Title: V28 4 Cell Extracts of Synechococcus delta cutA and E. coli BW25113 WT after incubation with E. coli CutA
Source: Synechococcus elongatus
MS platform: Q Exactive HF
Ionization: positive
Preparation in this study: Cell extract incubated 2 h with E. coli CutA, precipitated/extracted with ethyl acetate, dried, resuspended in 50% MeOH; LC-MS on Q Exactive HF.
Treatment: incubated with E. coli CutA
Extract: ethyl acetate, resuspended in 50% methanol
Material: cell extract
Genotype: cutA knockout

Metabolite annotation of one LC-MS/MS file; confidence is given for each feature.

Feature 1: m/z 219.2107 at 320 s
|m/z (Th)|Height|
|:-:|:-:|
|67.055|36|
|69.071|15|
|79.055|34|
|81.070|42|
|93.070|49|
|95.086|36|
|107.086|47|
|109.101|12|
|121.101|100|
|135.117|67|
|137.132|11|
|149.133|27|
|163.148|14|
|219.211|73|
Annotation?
The ion is C16H27+. (p = 1.00).
Peak formulas, by exact mass: 67.055 = C5H7+ | 69.071 = C5H9+ | 79.055 = C6H7+ | 81.070 = C6H9+ | 93.070 = C7H9+ | 95.086 = C7H11+ | 107.086 = C8H11+ | 109.101 = C8H13+ | 121.101 = C9H13+ | 135.117 = C10H15+ | 137.132 = C10H17+ | 149.133 = C11H17+ | 163.148 = C12H19+ | 219.211 = C16H27+ precursor

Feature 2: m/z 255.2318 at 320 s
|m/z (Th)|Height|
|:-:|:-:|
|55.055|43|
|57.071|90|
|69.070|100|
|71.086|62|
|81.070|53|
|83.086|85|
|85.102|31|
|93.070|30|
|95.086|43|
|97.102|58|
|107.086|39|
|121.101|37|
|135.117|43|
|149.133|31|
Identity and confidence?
The ion is C16H31O2+. Class: Fatty Acyls. (p = 1.00).
Peak formulas, by exact mass: 55.055 = C4H7+ | 57.071 = C4H9+ | 69.070 = C5H9+ | 71.086 = C5H11+ | 81.070 = C6H9+ | 83.086 = C6H11+ | 85.102 = C6H13+ | 93.070 = C7H9+ | 95.086 = C7H11+ | 97.102 = C7H13+ | 107.086 = C8H11+ | 121.101 = C9H13+ | 135.117 = C10H15+

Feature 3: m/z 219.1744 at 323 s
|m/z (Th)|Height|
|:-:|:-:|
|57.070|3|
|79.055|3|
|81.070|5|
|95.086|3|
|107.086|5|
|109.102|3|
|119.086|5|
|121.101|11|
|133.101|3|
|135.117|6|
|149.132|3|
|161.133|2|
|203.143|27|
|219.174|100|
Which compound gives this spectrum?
The ion is C15H23O+. Class: Benzene and substituted derivatives. (p = 1.00).
Peak formulas, by exact mass: 57.070 = C4H9+ | 79.055 = C6H7+ | 81.070 = C6H9+ | 95.086 = C7H11+ | 107.086 = C8H11+ | 109.102 = C8H13+ | 119.086 = C9H11+ | 121.101 = C9H13+ | 133.101 = C10H13+ | 135.117 = C10H15+ | 149.132 = C11H17+ | 161.133 = C12H17+ | 203.143 = C14H19O+ | 219.174 = C15H23O+ precursor

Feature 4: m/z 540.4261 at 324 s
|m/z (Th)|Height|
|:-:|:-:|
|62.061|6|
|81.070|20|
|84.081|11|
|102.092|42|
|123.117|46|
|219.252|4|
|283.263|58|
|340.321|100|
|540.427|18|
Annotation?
Ion C31H58NO6+, likely [M+H]+ of C31H57NO6; structure open. Class: Fatty Acyls. (p = 0.96).
Peak formulas, by exact mass: 62.061 = C2H8NO+ | 81.070 = C6H9+ | 84.081 = C5H10N+ | 102.092 = C5H12NO+ | 123.117 = C9H15+ | 340.321 = C21H42NO2+ | 540.427 = C31H58NO6+ precursor
Candidates for C31H57NO6 [M+H]+, with the chance of each: CCCCCCCCCCCCCCCC(=O)OCCN1C(C)(C)CC(OC(=O)CCC(=O)O)CC1(C)C (in silico) 0.23 | not listed 0.77

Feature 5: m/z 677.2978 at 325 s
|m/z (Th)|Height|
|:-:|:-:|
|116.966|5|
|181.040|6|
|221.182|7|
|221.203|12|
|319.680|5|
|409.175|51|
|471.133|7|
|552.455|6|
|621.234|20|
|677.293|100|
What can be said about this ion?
No annotation.

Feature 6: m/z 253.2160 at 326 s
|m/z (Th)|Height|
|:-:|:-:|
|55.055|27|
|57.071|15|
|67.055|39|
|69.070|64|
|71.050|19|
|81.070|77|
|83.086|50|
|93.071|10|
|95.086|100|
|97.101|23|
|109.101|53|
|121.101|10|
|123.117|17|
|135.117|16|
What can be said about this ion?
The ion is C16H29O2+. Class: Fatty Acyls. (p = 1.00).
Peak formulas, by exact mass: 55.055 = C4H7+ | 57.071 = C4H9+ | 67.055 = C5H7+ | 69.070 = C5H9+ | 71.050 = C4H7O+ | 81.070 = C6H9+ | 83.086 = C6H11+ | 93.071 = C7H9+ | 95.086 = C7H11+ | 97.101 = C7H13+ | 109.101 = C8H13+ | 121.101 = C9H13+ | 123.117 = C9H15+ | 135.117 = C10H15+

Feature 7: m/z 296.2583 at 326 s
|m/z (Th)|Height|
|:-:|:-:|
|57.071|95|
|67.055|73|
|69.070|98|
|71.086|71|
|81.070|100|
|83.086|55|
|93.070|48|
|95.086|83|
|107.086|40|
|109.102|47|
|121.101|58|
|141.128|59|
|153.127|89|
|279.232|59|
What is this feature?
The ion is C18H34NO2+. (p = 1.00).
Peak formulas, by exact mass: 57.071 = C4H9+ | 67.055 = C5H7+ | 69.070 = C5H9+ | 71.086 = C5H11+ | 81.070 = C6H9+ | 83.086 = C6H11+ | 93.070 = C7H9+ | 95.086 = C7H11+ | 107.086 = C8H11+ | 109.102 = C8H13+ | 121.101 = C9H13+ | 141.128 = C9H17O+ | 153.127 = C10H17O+ | 279.232 = C18H31O2+

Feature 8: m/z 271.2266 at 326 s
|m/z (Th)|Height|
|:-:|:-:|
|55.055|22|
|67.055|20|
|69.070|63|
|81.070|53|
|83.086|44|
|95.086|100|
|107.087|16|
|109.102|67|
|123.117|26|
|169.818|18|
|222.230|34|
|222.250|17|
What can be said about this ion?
The ion is C16H31O3+. (p = 0.98).
Peak formulas, by exact mass: 55.055 = C4H7+ | 67.055 = C5H7+ | 69.070 = C5H9+ | 81.070 = C6H9+ | 83.086 = C6H11+ | 95.086 = C7H11+ | 109.102 = C8H13+ | 123.117 = C9H15+

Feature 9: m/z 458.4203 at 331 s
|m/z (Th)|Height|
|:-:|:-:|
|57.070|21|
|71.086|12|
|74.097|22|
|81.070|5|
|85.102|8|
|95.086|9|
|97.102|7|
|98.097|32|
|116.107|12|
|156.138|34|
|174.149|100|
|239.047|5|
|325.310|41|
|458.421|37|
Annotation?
The ion is C27H56NO4+. Class: Fatty Acyls. (p = 0.98).
Peak formulas, by exact mass: 57.070 = C4H9+ | 71.086 = C5H11+ | 74.097 = C4H12N+ | 81.070 = C6H9+ | 85.102 = C6H13+ | 95.086 = C7H11+ | 97.102 = C7H13+ | 98.097 = C6H12N+ | 116.107 = C6H14NO+ | 156.138 = C9H18NO+ | 174.149 = C9H20NO2+ | 325.310 = C21H41O2+ | 458.421 = C27H56NO4+ precursor

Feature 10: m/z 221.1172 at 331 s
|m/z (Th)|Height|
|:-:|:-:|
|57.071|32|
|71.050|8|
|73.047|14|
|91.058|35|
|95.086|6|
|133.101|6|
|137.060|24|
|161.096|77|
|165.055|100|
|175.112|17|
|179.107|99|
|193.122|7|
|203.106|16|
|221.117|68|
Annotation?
The ion is C13H17O3+. (p = 1.00).
Peak formulas, by exact mass: 57.071 = C4H9+ | 71.050 = C4H7O+ | 95.086 = C7H11+ | 133.101 = C10H13+ | 137.060 = C8H9O2+ | 161.096 = C11H13O+ | 165.055 = C9H9O3+ | 175.112 = C12H15O+ | 179.107 = C11H15O2+ | 193.122 = C12H17O2+ | 203.106 = C13H15O2+ | 221.117 = C13H17O3+ precursor

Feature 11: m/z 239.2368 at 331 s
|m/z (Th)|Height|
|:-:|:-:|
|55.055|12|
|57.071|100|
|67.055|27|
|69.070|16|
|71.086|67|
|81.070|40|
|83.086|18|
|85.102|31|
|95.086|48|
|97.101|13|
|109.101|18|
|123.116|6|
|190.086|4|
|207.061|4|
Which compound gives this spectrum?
The ion is C16H31O+. Class: Fatty Acyls. (p = 1.00).
Peak formulas, by exact mass: 55.055 = C4H7+ | 57.071 = C4H9+ | 67.055 = C5H7+ | 69.070 = C5H9+ | 71.086 = C5H11+ | 81.070 = C6H9+ | 83.086 = C6H11+ | 85.102 = C6H13+ | 95.086 = C7H11+ | 97.101 = C7H13+ | 109.101 = C8H13+ | 123.116 = C9H15+

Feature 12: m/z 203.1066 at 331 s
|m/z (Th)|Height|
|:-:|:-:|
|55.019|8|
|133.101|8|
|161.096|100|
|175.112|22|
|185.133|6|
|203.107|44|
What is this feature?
The ion is C13H15O2+. (p = 1.00).
Peak formulas, by exact mass: 55.019 = C3H3O+ | 133.101 = C10H13+ | 161.096 = C11H13O+ | 175.112 = C12H15O+ | 203.107 = C13H15O2+ precursor

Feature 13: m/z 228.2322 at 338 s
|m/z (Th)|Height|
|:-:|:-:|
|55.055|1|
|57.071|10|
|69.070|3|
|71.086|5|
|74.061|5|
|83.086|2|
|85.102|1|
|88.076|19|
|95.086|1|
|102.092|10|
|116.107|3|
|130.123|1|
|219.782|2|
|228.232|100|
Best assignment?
Tetradecanamide, CCCCCCCCCCCCCC(N)=O or a close isomer (C14H29NO, [M+H]+). Class: Fatty Acyls. (p = 0.93).
Peak formulas, by exact mass: 55.055 = C4H7+ | 57.071 = C4H9+ | 69.070 = C5H9+ | 71.086 = C5H11+ | 74.061 = C3H8NO+ | 83.086 = C6H11+ | 85.102 = C6H13+ | 88.076 = C4H10NO+ | 95.086 = C7H11+ | 102.092 = C5H12NO+ | 116.107 = C6H14NO+ | 130.123 = C7H16NO+ | 228.232 = C14H30NO+ precursor
Candidates for C14H29NO [M+H]+, with the chance of each: Tetradecanamide, CCCCCCCCCCCCCC(N)=O 0.93 | not listed 0.07

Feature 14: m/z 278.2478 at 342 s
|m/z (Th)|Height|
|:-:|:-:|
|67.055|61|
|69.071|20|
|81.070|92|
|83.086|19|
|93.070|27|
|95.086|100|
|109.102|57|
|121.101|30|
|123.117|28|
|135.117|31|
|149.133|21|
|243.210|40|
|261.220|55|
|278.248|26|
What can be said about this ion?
The ion is C18H32NO+. Class: Fatty Acyls. (p = 0.98).
Peak formulas, by exact mass: 67.055 = C5H7+ | 69.071 = C5H9+ | 81.070 = C6H9+ | 83.086 = C6H11+ | 93.070 = C7H9+ | 95.086 = C7H11+ | 109.102 = C8H13+ | 121.101 = C9H13+ | 123.117 = C9H15+ | 135.117 = C10H15+ | 149.133 = C11H17+ | 243.210 = C18H27+ | 278.248 = C18H32NO+ precursor

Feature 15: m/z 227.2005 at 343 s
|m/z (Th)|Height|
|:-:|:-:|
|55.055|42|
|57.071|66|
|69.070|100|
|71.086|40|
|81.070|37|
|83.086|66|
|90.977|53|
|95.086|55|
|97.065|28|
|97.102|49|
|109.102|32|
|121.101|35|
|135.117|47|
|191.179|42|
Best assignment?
The ion is C14H27O2+. (p = 1.00).
Peak formulas, by exact mass: 55.055 = C4H7+ | 57.071 = C4H9+ | 69.070 = C5H9+ | 71.086 = C5H11+ | 81.070 = C6H9+ | 83.086 = C6H11+ | 95.086 = C7H11+ | 97.065 = C6H9O+ | 97.102 = C7H13+ | 109.102 = C8H13+ | 121.101 = C9H13+ | 191.179 = C14H23+

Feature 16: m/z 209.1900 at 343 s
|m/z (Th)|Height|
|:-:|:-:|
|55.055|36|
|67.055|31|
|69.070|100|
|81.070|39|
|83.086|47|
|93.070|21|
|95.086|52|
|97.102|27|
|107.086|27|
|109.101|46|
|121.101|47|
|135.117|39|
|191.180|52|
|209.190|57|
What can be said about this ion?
The ion is C14H25O+. Class: Fatty Acyls. (p = 1.00).
Peak formulas, by exact mass: 55.055 = C4H7+ | 67.055 = C5H7+ | 69.070 = C5H9+ | 81.070 = C6H9+ | 83.086 = C6H11+ | 93.070 = C7H9+ | 95.086 = C7H11+ | 97.102 = C7H13+ | 107.086 = C8H11+ | 109.101 = C8H13+ | 121.101 = C9H13+ | 135.117 = C10H15+ | 191.180 = C14H23+ | 209.190 = C14H25O+ precursor

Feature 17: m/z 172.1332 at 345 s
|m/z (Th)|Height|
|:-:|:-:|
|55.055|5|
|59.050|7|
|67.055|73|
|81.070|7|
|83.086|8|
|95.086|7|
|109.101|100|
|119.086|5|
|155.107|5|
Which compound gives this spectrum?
The ion is C9H18NO2+. (p = 1.00).
Peak formulas, by exact mass: 55.055 = C4H7+ | 59.050 = C3H7O+ | 67.055 = C5H7+ | 81.070 = C6H9+ | 83.086 = C6H11+ | 95.086 = C7H11+ | 109.101 = C8H13+ | 119.086 = C9H11+ | 155.107 = C9H15O2+

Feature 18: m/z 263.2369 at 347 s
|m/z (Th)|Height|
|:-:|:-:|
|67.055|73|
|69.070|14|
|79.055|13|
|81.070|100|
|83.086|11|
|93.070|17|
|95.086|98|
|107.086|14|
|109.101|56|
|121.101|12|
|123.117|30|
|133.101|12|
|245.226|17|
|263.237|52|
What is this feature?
The ion is C18H31O+. Class: Fatty Acyls. (p = 1.00).
Peak formulas, by exact mass: 67.055 = C5H7+ | 69.070 = C5H9+ | 79.055 = C6H7+ | 81.070 = C6H9+ | 83.086 = C6H11+ | 93.070 = C7H9+ | 95.086 = C7H11+ | 107.086 = C8H11+ | 109.101 = C8H13+ | 121.101 = C9H13+ | 123.117 = C9H15+ | 133.101 = C10H13+ | 245.226 = C18H29+ | 263.237 = C18H31O+ precursor

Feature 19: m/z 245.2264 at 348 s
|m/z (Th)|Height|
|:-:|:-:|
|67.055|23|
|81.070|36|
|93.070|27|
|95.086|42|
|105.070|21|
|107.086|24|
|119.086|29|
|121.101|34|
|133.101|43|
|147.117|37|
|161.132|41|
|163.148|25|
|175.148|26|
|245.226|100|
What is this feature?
The ion is C18H29+. (p = 1.00).
Peak formulas, by exact mass: 67.055 = C5H7+ | 81.070 = C6H9+ | 93.070 = C7H9+ | 95.086 = C7H11+ | 105.070 = C8H9+ | 107.086 = C8H11+ | 119.086 = C9H11+ | 121.101 = C9H13+ | 133.101 = C10H13+ | 147.117 = C11H15+ | 161.132 = C12H17+ | 163.148 = C12H19+ | 175.148 = C13H19+ | 245.226 = C18H29+ precursor

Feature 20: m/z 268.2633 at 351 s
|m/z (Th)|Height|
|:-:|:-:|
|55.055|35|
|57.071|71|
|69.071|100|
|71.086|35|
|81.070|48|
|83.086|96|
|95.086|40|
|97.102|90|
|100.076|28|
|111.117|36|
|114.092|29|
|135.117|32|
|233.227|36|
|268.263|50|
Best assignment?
The ion is C17H34NO+. Class: Fatty Acyls. (p = 1.00).
Peak formulas, by exact mass: 55.055 = C4H7+ | 57.071 = C4H9+ | 69.071 = C5H9+ | 71.086 = C5H11+ | 81.070 = C6H9+ | 83.086 = C6H11+ | 95.086 = C7H11+ | 97.102 = C7H13+ | 100.076 = C5H10NO+ | 111.117 = C8H15+ | 114.092 = C6H12NO+ | 135.117 = C10H15+ | 233.227 = C17H29+ | 268.263 = C17H34NO+ precursor
